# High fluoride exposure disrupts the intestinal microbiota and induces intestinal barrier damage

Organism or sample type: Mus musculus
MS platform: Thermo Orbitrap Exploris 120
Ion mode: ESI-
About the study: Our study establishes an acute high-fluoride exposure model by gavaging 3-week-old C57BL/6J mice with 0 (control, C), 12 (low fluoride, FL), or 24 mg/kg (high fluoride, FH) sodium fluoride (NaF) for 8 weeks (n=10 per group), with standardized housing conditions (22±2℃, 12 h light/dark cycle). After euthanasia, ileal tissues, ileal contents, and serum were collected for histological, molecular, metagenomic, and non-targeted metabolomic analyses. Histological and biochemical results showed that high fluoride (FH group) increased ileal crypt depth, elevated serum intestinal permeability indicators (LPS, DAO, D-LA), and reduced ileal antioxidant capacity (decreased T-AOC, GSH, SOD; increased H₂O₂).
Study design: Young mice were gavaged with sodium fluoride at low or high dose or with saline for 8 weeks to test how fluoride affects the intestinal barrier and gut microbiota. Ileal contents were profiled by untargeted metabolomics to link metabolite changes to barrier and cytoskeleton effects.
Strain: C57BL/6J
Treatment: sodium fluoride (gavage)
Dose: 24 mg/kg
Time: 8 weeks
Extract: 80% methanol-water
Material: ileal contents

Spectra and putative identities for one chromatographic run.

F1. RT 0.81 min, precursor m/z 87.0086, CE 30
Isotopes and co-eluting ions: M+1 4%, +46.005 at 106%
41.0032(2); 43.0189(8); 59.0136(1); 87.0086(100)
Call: Composition C3H3O3-; not identified further. May be an in-source fragment. (p = 1.00).
Fragment ions: 41.0032 C2HO- | 43.0189 C2H3O- | 59.0136 C2H3O2- | 87.0086 C3H3O3- (precursor)

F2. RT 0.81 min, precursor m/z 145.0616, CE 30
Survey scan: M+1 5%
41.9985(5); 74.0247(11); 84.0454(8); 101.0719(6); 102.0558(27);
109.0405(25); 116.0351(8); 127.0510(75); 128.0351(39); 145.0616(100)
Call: Neutral formula C5H10N2O3 ([M-H]-); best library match Glutamine, SMILES NC(=O)CCC(N)C(=O)O. Alternative with the same formula: Ala-gly (CC(N)C(=O)NCC(=O)O).
Fragment ions: 74.0247 C2H4NO2- | 84.0454 C4H6NO- | 101.0719 C4H9N2O- | 102.0558 C4H8NO2- | 109.0405 C5H5N2O- | 116.0351 C4H6NO3- | 127.0510 C5H7N2O2- | 128.0351 C5H6NO3- | 145.0616 C5H9N2O3- (precursor)

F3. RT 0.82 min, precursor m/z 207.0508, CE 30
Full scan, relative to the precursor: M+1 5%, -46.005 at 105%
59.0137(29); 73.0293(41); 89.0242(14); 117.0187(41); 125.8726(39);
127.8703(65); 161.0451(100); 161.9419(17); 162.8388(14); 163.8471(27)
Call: Composition C7H11O7-; not identified further. (p = 1.00).
Fragment ions: 59.0137 C2H3O2- | 73.0293 C3H5O2- | 89.0242 C3H5O3- | 117.0187 C4H5O4- | 161.0451 C6H9O5-

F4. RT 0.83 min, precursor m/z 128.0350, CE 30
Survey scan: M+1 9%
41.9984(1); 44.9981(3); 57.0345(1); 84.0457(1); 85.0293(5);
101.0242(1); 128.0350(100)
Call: Composition C5H6NO3-; not identified further. May be an in-source fragment. (p = 1.00).
Fragment ions: 41.9984 CNO- | 44.9981 CHO2- | 57.0345 C3H5O- | 84.0457 C4H6NO- | 85.0293 C4H5O2- | 101.0242 C4H5O3- | 128.0350 C5H6NO3- (precursor)

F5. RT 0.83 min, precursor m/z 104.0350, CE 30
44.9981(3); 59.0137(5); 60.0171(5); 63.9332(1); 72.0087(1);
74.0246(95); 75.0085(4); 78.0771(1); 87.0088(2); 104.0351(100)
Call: Composition C3H6NO3-; not identified further. Class: Carboxylic acids and derivatives. (p = 1.00).
Fragment ions: 59.0137 C2H3O2- | 74.0246 C2H4NO2- | 75.0085 C2H3O3- | 104.0351 C3H6NO3- (precursor)

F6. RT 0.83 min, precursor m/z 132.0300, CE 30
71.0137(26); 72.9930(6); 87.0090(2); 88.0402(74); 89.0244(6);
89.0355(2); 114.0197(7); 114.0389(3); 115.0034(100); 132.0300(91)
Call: Aspartic acid, NC(CC(=O)O)C(=O)O; C4H7NO4, [M-H]-. No standard was run. (p = 0.95).
Possible structures for C4H7NO4 [M-H]- (probability): Aspartic acid, NC(CC(=O)O)C(=O)O: 0.95 | something else: 0.05
Fragment ions: 71.0137 C3H3O2- | 72.9930 C2HO3- | 88.0402 C3H6NO2- | 89.0244 C3H5O3- | 114.0197 C4H4NO3- | 115.0034 C4H3O4- | 132.0300 C4H6NO4- (precursor)

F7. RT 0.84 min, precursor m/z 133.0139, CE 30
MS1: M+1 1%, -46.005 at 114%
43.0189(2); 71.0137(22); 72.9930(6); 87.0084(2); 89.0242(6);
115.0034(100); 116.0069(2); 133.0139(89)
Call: Malic acid, C4H6O5, [M-H]-, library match (level 2). SMILES O=C(O)CC(O)C(=O)O.
Fragment ions: 71.0137 C3H3O2- | 72.9930 C2HO3- | 87.0084 C3H3O3- | 89.0242 C3H5O3- | 115.0034 C4H3O4- | 133.0139 C4H5O5- (precursor)

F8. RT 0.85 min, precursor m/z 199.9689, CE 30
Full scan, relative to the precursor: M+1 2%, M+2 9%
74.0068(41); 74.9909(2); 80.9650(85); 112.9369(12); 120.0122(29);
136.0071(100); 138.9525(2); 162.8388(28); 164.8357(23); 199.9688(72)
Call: Neutral formula C3H7NO5S2 ([M-H]-); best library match Cysteine-S-sulfate, SMILES S(CC(N)C(=O)O)S(=O)(=O)O.
Fragment ions: 74.0068 C2H4NS- | 80.9650 HO3S- | 112.9369 HO3S2- | 120.0122 C3H6NO2S- | 136.0071 C3H6NO3S- | 199.9688 C3H6NO5S2- (precursor)

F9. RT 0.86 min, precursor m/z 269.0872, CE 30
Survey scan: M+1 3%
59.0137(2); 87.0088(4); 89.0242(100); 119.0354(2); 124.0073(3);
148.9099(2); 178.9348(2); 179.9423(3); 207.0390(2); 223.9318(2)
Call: Composition C9H17O9-; not identified further. (p = 0.96).
Fragment ions: 89.0242 C3H5O3-

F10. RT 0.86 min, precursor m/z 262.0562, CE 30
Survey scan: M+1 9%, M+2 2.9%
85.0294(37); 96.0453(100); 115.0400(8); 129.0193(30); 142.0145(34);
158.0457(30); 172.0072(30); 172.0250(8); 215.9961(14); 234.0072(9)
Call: Best ion formula, uncertain: C9H12NO8-. (p = 0.63).
Fragment ions: 85.0294 C4H5O2- | 96.0453 C5H6NO- | 115.0400 C5H7O3- | 129.0193 C5H5O4- | 142.0145 C5H4NO4- | 158.0457 C6H8NO4- | 172.0250 C6H6NO5-

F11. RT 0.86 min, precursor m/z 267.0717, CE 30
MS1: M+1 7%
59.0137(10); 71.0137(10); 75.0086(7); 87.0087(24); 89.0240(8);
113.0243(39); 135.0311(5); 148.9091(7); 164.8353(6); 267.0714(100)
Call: Composition C9H15O9-; not identified further. (p = 1.00).
Fragment ions: 59.0137 C2H3O2- | 71.0137 C3H3O2- | 75.0086 C2H3O3- | 87.0087 C3H3O3- | 89.0240 C3H5O3- | 113.0243 C5H5O3- | 267.0714 C9H15O9- (precursor)

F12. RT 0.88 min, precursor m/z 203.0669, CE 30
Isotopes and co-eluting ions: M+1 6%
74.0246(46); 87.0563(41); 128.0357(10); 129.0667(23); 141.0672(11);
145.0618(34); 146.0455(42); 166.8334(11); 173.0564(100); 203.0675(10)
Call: Composition C7H11N2O5-; not identified further. (p = 1.00).
Fragment ions: 74.0246 C2H4NO2- | 87.0563 C3H7N2O- | 128.0357 C5H6NO3- | 129.0667 C5H9N2O2- | 141.0672 C6H9N2O2- | 145.0618 C5H9N2O3- | 146.0455 C5H8NO4- | 173.0564 C6H9N2O4- | 203.0675 C7H11N2O5- (precursor)

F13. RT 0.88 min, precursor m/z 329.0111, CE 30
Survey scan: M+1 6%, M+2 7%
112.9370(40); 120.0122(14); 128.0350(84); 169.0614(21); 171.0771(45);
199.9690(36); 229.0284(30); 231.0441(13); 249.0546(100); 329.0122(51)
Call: C8H13N2O8S2-; most likely C8H14N2O8S2 as [M-H]-. No structure assigned. Class: Carboxylic acids and derivatives. (p = 0.99).
Possible structures for C8H14N2O8S2 [M-H]- (probability): NC(CCC(=O)NC(CSS(=O)(=O)O)C(=O)O)C(=O)O (in silico): 0.22 | NC(CSS(=O)(=O)O)C(=O)NC(CCC(=O)O)C(=O)O: 0.03 | something else: 0.75
Fragment ions: 112.9370 HO3S2- | 120.0122 C3H6NO2S- | 128.0350 C5H6NO3- | 169.0614 C7H9N2O3- | 171.0771 C7H11N2O3- | 199.9690 C3H6NO5S2- | 229.0284 C8H9N2O4S- | 231.0441 C8H11N2O4S- | 249.0546 C8H13N2O5S- | 329.0122 C8H13N2O8S2- (precursor)

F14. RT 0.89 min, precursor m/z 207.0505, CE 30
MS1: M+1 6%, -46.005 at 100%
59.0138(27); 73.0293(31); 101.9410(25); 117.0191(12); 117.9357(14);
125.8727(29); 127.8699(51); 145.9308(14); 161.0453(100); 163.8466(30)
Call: Composition C7H11O7-; not identified further. (p = 0.98).
Fragment ions: 59.0138 C2H3O2- | 73.0293 C3H5O2- | 117.0191 C4H5O4- | 161.0453 C6H9O5-

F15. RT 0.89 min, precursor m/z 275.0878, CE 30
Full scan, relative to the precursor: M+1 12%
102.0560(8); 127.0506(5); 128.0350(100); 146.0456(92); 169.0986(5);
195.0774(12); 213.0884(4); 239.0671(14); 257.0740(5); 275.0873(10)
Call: Composition C10H15N2O7-; not identified further. (p = 1.00).
Fragment ions: 102.0560 C4H8NO2- | 127.0506 C5H7N2O2- | 128.0350 C5H6NO3- | 146.0456 C5H8NO4- | 169.0986 C8H13N2O2- | 195.0774 C9H11N2O3- | 213.0884 C9H13N2O4- | 239.0671 C10H11N2O5- | 275.0873 C10H15N2O7- (precursor)

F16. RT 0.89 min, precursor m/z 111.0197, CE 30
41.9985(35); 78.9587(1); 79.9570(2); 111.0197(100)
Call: C4H3N2O2-; most likely C4H4N2O2 as [M-H]-. No structure assigned. (p = 0.97).
Possible structures for C4H4N2O2 [M-H]- (probability): Uracil, O=c1cc[nH]c(=O)[nH]1: 0.37 | 2-methylideneimidazolidine-4,5-dione, C=C1NC(=O)C(=O)N1: 0.05 | 5-methylimidazole-2,4-dione, CC1=NC(=O)NC1=O: 0.03 | pyrazine-2,5-diol, Oc1cnc(O)cn1: 0.03 | something else: 0.52
Fragment ions: 41.9985 CNO- | 111.0197 C4H3N2O2- (precursor)

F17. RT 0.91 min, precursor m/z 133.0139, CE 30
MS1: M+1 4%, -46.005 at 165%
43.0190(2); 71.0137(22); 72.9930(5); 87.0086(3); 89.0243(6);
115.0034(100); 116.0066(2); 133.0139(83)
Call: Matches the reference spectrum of Malic acid. Formula C4H6O5, ion [M-H]-, structure O=C(O)CC(O)C(=O)O.
Fragment ions: 43.0190 C2H3O- | 71.0137 C3H3O2- | 72.9930 C2HO3- | 87.0086 C3H3O3- | 89.0243 C3H5O3- | 115.0034 C4H3O4- | 133.0139 C4H5O5- (precursor)

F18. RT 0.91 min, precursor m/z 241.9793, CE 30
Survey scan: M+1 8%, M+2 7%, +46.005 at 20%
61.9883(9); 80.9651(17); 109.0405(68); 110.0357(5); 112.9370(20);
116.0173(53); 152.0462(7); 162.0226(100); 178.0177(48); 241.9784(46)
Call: C5H8NO6S2-; most likely C5H9NO6S2 as [M-H]-. No structure assigned. (p = 0.97).
Possible structures for C5H9NO6S2 [M-H]- (probability): CC(=O)NC(CSS(=O)(=O)O)C(=O)O (in silico): 0.22 | something else: 0.78
Fragment ions: 80.9651 HO3S- | 112.9370 HO3S2- | 116.0173 C4H6NOS- | 162.0226 C5H8NO3S- | 178.0177 C5H8NO4S- | 241.9784 C5H8NO6S2- (precursor)

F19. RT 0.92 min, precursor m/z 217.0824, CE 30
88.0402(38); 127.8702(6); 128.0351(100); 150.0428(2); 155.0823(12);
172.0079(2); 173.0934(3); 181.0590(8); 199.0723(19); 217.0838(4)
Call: Level 2: Gamma-Glutamylalanine | C8H14N2O5 | [M-H]- | CC(NC(=O)CCC(N)C(=O)O)C(=O)O.
Fragment ions: 88.0402 C3H6NO2- | 128.0351 C5H6NO3- | 155.0823 C7H11N2O2- | 199.0723 C8H11N2O4- | 217.0838 C8H13N2O5- (precursor)

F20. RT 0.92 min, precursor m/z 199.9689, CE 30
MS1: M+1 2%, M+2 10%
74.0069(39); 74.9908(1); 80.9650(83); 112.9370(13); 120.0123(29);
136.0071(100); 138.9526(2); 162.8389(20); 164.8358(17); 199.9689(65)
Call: Putatively Cysteine-S-sulfate (C3H7NO5S2, [M-H]-): O=S(=O)(O)SCC(N)C(=O)O.
Fragment ions: 74.0069 C2H4NS- | 80.9650 HO3S- | 112.9370 HO3S2- | 120.0123 C3H6NO2S- | 136.0071 C3H6NO3S- | 199.9689 C3H6NO5S2- (precursor)

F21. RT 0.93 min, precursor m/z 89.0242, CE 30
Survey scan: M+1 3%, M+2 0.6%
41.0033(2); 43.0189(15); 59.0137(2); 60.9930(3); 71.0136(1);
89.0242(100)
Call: Composition C3H5O3-; not identified further. May be an in-source fragment. (p = 1.00).
Fragment ions: 41.0033 C2HO- | 43.0189 C2H3O- | 59.0137 C2H3O2- | 60.9930 CHO3- | 71.0136 C3H3O2- | 89.0242 C3H5O3- (precursor)

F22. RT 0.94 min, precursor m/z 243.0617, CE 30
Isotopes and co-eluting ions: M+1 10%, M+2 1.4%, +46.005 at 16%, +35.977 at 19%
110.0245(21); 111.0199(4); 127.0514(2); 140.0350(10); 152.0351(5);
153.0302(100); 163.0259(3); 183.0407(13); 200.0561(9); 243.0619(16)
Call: C9H12N2O6, seen as [M-H]-. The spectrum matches Pseudouridine, O=c1[nH]cc(C2OC(CO)C(O)C2O)c(=O)[nH]1 (MSI level 2).
Fragment ions: 110.0245 C5H4NO2- | 111.0199 C4H3N2O2- from *c1c[nH]c(=O)[nH]c1=O | 140.0350 C6H6NO3- | 153.0302 C6H5N2O3- | 183.0407 C7H7N2O4- | 243.0619 C9H11N2O6- (precursor)

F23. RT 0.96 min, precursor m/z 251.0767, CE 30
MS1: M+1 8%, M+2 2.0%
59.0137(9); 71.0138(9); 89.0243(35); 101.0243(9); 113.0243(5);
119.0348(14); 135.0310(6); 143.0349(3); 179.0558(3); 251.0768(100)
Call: C9H15O8-; most likely C9H16O8 as [M-H]-. No structure assigned. (p = 0.93).
Fragment ions: 59.0137 C2H3O2- | 71.0138 C3H3O2- | 89.0243 C3H5O3- | 101.0243 C4H5O3- | 113.0243 C5H5O3- | 119.0348 C4H7O4- | 143.0349 C6H7O4- | 179.0558 C6H11O6- | 251.0768 C9H15O8- (precursor)

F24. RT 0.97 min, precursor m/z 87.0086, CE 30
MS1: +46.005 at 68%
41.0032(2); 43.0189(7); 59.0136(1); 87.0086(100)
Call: Composition C3H3O3-; not identified further. May be an in-source fragment. (p = 1.00).
Fragment ions: 41.0032 C2HO- | 43.0189 C2H3O- | 59.0136 C2H3O2- | 87.0086 C3H3O3- (precursor)

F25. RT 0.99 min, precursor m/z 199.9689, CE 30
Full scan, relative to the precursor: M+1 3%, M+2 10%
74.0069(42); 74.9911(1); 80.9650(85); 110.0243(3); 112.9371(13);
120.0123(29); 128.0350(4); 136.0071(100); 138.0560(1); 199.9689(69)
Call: Putatively Cysteine-S-sulfate (C3H7NO5S2, [M-H]-): NC(CSS(=O)(=O)O)C(=O)O.
Fragment ions: 74.0069 C2H4NS- | 80.9650 HO3S- | 112.9371 HO3S2- | 120.0123 C3H6NO2S- | 136.0071 C3H6NO3S- | 199.9689 C3H6NO5S2- (precursor)

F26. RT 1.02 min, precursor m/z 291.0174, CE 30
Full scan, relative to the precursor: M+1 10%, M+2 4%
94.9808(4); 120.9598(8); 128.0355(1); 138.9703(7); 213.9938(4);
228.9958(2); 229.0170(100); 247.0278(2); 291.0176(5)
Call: C10H11O8S-; most likely C10H12O8S as [M-H]-. No structure assigned. (p = 0.92).
Possible structures for C10H12O8S [M-H]- (probability): COc1cc(C(O)C(C(=O)O)S(=O)(=O)O)ccc1O (in silico): 0.20 | something else: 0.80
Fragment ions: 94.9808 CH3O3S- | 120.9598 C2HO4S- | 138.9703 C2H3O5S- | 229.0170 C9H9O5S- | 291.0176 C10H11O8S- (precursor)

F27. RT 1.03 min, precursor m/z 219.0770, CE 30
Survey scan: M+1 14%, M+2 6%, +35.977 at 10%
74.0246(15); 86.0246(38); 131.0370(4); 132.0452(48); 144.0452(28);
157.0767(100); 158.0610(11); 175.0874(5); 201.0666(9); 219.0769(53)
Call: Composition C11H11N2O3-; not identified further. Class: Indoles and derivatives. (p = 1.00).
Fragment ions: 74.0246 C2H4NO2- | 86.0246 C3H4NO2- | 132.0452 C8H6NO- | 144.0452 C9H6NO- | 157.0767 C10H9N2- | 158.0610 C10H8NO- | 175.0874 C10H11N2O- | 201.0666 C11H9N2O2- | 219.0769 C11H11N2O3- (precursor)

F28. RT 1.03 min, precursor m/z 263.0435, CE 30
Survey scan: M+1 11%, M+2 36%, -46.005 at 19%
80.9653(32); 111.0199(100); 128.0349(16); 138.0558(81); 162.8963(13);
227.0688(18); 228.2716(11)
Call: Composition C9H12ClN2O5-; not identified further. (p = 0.99).
Fragment ions: 111.0199 C4H3N2O2- | 128.0349 C5H6NO3- | 138.0558 C7H8NO2-

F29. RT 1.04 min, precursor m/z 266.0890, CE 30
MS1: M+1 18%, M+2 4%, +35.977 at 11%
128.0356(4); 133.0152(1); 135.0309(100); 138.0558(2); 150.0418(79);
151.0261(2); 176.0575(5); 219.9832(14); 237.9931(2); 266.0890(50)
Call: Composition C10H12N5O4-; not identified further. (p = 1.00).
Fragment ions: 135.0309 C5H3N4O- | 150.0418 C5H4N5O- | 176.0575 C7H6N5O- | 266.0890 C10H12N5O4- (precursor)

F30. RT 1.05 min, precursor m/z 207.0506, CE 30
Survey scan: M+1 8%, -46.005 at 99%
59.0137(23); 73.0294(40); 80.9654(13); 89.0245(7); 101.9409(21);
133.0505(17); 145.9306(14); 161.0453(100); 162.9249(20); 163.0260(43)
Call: Composition C7H11O7-; not identified further. (p = 0.99).
Fragment ions: 59.0137 C2H3O2- | 73.0294 C3H5O2- | 89.0245 C3H5O3- | 133.0505 C5H9O4- | 161.0453 C6H9O5-

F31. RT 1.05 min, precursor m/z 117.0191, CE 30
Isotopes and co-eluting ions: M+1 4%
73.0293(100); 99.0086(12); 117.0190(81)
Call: Composition C4H5O4-; not identified further. (p = 1.00).
Fragment ions: 73.0293 C3H5O2- | 99.0086 C4H3O3- | 117.0190 C4H5O4- (precursor)

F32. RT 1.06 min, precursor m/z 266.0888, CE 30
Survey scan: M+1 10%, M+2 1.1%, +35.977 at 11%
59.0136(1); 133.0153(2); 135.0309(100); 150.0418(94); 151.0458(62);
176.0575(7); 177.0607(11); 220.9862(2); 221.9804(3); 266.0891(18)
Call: C10H12N5O4-; most likely C10H13N5O4 as [M-H]-. No structure assigned. (p = 1.00).
Possible structures for C10H13N5O4 [M-H]- (probability): 2'-Deoxyguanosine, N=c1nc(O)c2ncn(C3CC(O)C(CO)O3)c2[nH]1: 0.30 | Nc1nc2nn(C3CC(O)C(CO)O3)cc2c(=O)[nH]1: 0.03 | something else: 0.67
Fragment ions: 135.0309 C5H3N4O- | 150.0418 C5H4N5O- | 176.0575 C7H6N5O- | 266.0891 C10H12N5O4- (precursor)

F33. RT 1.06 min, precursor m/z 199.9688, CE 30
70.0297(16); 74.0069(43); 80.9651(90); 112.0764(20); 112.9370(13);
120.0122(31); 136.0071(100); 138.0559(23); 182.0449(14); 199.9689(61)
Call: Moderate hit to Cysteine-S-sulfate, NC(CSS(=O)(=O)O)C(=O)O; C3H7NO5S2 as [M-H]-. The formula is firmer than the structure.
Fragment ions: 74.0069 C2H4NS- | 80.9651 HO3S- | 112.9370 HO3S2- | 120.0122 C3H6NO2S- | 136.0071 C3H6NO3S- | 199.9689 C3H6NO5S2- (precursor)

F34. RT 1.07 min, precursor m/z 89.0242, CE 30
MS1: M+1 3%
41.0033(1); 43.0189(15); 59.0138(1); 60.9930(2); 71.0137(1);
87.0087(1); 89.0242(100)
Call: Composition C3H5O3-; not identified further. May be an in-source fragment. (p = 1.00).
Fragment ions: 41.0033 C2HO- | 43.0189 C2H3O- | 59.0138 C2H3O2- | 60.9930 CHO3- | 71.0137 C3H3O2- | 89.0242 C3H5O3- (precursor)

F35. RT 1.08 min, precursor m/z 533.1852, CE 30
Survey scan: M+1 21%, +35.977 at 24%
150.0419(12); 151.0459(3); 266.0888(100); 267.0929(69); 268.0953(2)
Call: Composition C20H25N10O8-; not identified further. This ion alone may not settle the call. (p = 0.98).
Fragment ions: 150.0419 C5H4N5O- | 266.0888 C10H12N5O4-

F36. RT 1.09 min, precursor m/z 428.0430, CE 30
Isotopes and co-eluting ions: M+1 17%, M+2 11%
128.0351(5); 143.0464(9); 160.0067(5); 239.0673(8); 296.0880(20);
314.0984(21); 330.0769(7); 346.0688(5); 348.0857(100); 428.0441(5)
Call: C12H18N3O10S2-; most likely C12H19N3O10S2 as [M-H]-. No structure assigned. Class: Carboxylic acids and derivatives. (p = 0.98).
Possible structures for C12H19N3O10S2 [M-H]- (probability): CC(=O)NC(CCC(=O)NC(CSS(=O)(=O)O)C(=O)NCC(=O)O)C(=O)O (in silico): 0.22 | something else: 0.78
Fragment ions: 128.0351 C5H6NO3- | 143.0464 C5H7N2O3- | 160.0067 C5H6NO3S- | 314.0984 C12H16N3O7- | 348.0857 C12H18N3O7S- | 428.0441 C12H18N3O10S2- (precursor)

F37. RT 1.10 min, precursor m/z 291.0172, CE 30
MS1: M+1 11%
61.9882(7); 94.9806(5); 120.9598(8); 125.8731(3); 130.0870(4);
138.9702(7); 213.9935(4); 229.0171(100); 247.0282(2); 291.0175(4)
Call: C10H11O8S-; most likely C10H12O8S as [M-H]-. No structure assigned. (p = 0.92).
Possible structures for C10H12O8S [M-H]- (probability): COc1cc(C(O)C(C(=O)O)S(=O)(=O)O)ccc1O (in silico): 0.20 | something else: 0.80
Fragment ions: 94.9806 CH3O3S- | 120.9598 C2HO4S- | 138.9702 C2H3O5S- | 229.0171 C9H9O5S- | 291.0175 C10H11O8S- (precursor)

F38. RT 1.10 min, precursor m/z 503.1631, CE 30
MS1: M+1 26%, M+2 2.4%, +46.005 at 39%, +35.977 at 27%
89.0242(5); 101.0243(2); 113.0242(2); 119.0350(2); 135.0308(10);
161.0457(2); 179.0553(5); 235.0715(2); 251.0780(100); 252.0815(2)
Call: Composition C20H23N8O8-; not identified further. (p = 0.98).
Fragment ions: 89.0242 C3H5O3- | 135.0308 C5H3N4O- | 179.0553 C6H11O6- | 251.0780 C10H11N4O4-
